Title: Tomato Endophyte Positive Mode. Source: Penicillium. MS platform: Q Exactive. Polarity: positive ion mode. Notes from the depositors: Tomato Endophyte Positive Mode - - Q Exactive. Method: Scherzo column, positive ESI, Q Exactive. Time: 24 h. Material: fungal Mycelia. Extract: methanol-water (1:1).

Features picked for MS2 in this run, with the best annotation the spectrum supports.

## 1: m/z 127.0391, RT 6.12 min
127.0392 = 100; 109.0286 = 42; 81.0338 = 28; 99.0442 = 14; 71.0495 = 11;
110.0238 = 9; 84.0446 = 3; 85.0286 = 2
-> Ion formula C6H7O3+; adduct and structure open.
Annotated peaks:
  71.0495 C4H7O+ (C2O2 lost)
  81.0338 C5H5O+ (CH2O2 lost)
  85.0286 C4H5O2+ (C2H2O lost)
  99.0442 C5H7O2+ (CO lost)
  109.0286 C6H5O2+ (H2O lost)
  127.0392 C6H7O3+ (precursor)

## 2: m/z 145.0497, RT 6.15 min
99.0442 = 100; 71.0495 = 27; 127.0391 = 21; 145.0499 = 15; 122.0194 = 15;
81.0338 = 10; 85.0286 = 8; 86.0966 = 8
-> Ion formula C6H9O4+; adduct and structure open.
Annotated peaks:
  71.0495 C4H7O+ (C2H2O3 lost)
  81.0338 C5H5O+ (CH2O2 + H2O lost)
  85.0286 C4H5O2+ (C2H4O2 lost)
  99.0442 C5H7O2+ (CH2O2 lost)
  127.0391 C6H7O3+ (H2O lost)
  145.0499 C6H9O4+ (precursor)

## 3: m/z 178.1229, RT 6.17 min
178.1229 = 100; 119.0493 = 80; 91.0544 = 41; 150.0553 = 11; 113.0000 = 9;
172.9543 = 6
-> Ion formula C11H16NO+; adduct and structure open.
Annotated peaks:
  91.0544 C7H7+ (C4H9NO lost)
  119.0493 C8H7O+ (C3H9N lost)
  178.1229 C11H16NO+ (precursor)
Structure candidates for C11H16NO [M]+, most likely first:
  [(E)-2-(4-hydroxyphenyl)ethenyl]-trimethylazanium, C[N+](C)(C)C=Cc1ccc(O)cc1: 12%
  trimethyl(phenacyl)azanium, C[N+](C)(C)CC(=O)c1ccccc1: 10%
  trimethyl-(4-methylbenzoyl)azanium, Cc1ccc(C(=O)[N+](C)(C)C)cc1: 6%
  (2-formylphenyl)methyl-trimethylazanium, C[N+](C)(C)Cc1ccccc1C=O: 5%
  other: 67%

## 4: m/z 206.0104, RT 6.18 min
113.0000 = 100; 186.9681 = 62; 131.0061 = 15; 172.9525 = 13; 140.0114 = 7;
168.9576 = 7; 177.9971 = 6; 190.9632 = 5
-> Unassigned.

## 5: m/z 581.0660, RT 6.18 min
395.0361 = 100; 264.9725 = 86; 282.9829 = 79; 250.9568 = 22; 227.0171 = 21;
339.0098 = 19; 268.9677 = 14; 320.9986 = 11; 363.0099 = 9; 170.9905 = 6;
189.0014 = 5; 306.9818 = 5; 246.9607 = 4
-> Not annotated.

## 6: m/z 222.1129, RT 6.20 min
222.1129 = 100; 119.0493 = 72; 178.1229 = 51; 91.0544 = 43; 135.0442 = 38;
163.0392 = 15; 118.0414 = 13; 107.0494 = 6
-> Ion formula C12H16NO3+; adduct and structure open.
Annotated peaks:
  91.0544 C7H7+
  107.0494 C7H7O+
  118.0414 C8H6O+•
  119.0493 C8H7O+
  135.0442 C8H7O2+ (C4H9NO lost)
  163.0392 C9H7O3+ (C3H9N lost)
  178.1229 C11H16NO+ (CO2 lost)
  222.1129 C12H16NO3+ (precursor)

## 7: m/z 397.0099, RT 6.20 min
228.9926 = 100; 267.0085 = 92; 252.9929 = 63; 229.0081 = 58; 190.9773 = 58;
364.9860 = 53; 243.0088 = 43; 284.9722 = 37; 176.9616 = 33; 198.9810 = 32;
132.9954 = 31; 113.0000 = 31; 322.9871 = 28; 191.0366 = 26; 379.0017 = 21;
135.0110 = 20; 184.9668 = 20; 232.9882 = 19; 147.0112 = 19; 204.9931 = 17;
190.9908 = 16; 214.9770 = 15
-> Not annotated.

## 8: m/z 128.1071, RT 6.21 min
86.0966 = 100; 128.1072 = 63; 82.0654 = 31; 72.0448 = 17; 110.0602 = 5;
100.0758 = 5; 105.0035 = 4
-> Ion formula C7H14NO+; adduct and structure open.
Annotated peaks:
  72.0448 C3H6NO+ (C4H8 lost)
  82.0654 C5H8N+ (C2H6O lost)
  86.0966 C5H12N+ (C2H2O lost)
  100.0758 C5H10NO+ (C2H4 lost)
  128.1072 C7H14NO+ (precursor)

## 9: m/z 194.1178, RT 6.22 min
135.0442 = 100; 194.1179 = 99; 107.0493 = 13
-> Ion formula C11H16NO2+; adduct and structure open.
Annotated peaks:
  107.0493 C7H7O+ (C4H9NO lost)
  135.0442 C8H7O2+ (C3H9N lost)
  194.1179 C11H16NO2+ (precursor)

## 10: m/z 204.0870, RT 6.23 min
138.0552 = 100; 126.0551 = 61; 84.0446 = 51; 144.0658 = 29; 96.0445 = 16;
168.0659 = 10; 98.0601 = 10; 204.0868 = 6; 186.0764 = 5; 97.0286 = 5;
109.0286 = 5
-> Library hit: N-acetylglucosamine; C8H15NO6; [M+H-H2O]+; CC(=O)NC1C(O)OC(CO)C(O)C1O. The spectrum does not separate it from N-Acetyl-D-Mannosamine (CC(O)=NC(C=O)C(O)C(O)C(O)CO). Class: Organic oxygen compounds / Organooxygen compounds.
Annotated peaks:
  84.0446 C4H6NO+
  96.0445 C5H6NO+
  97.0286 C5H5O2+
  98.0601 C5H8NO+
  109.0286 C6H5O2+ (C2H9NO3 lost)
  126.0551 C6H8NO2+ (C2H6O3 lost)
  138.0552 C7H8NO2+ (CH6O3 lost)
  144.0658 C6H10NO3+ (C2H4O2 lost)
  168.0659 C8H10NO3+ (2 H2O lost)
  186.0764 C8H12NO4+ (H2O lost)
  204.0868 C8H14NO5+ (precursor)

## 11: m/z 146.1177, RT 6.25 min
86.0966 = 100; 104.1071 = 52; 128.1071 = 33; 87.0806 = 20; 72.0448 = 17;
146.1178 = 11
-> Ion formula C7H16NO2+; adduct and structure open.
Annotated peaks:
  72.0448 C3H6NO+ (C4H10O lost)
  86.0966 C5H12N+ (C2H4O2 lost)
  87.0806 C5H11O+ (C2H5NO lost)
  104.1071 C5H14NO+ (C2H2O lost)
  128.1071 C7H14NO+ (H2O lost)
  146.1178 C7H16NO2+ (precursor)

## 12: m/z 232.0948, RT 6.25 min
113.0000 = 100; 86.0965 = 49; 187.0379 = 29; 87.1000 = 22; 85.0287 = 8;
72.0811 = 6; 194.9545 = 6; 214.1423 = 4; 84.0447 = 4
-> Ion formula C11H15NNaO3+; adduct and structure open. This ion alone may not settle the call.
Annotated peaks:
  72.0811 C4H10N+
  84.0447 C4H6NO+
  85.0287 C4H5O2+
  86.0965 C5H12N+
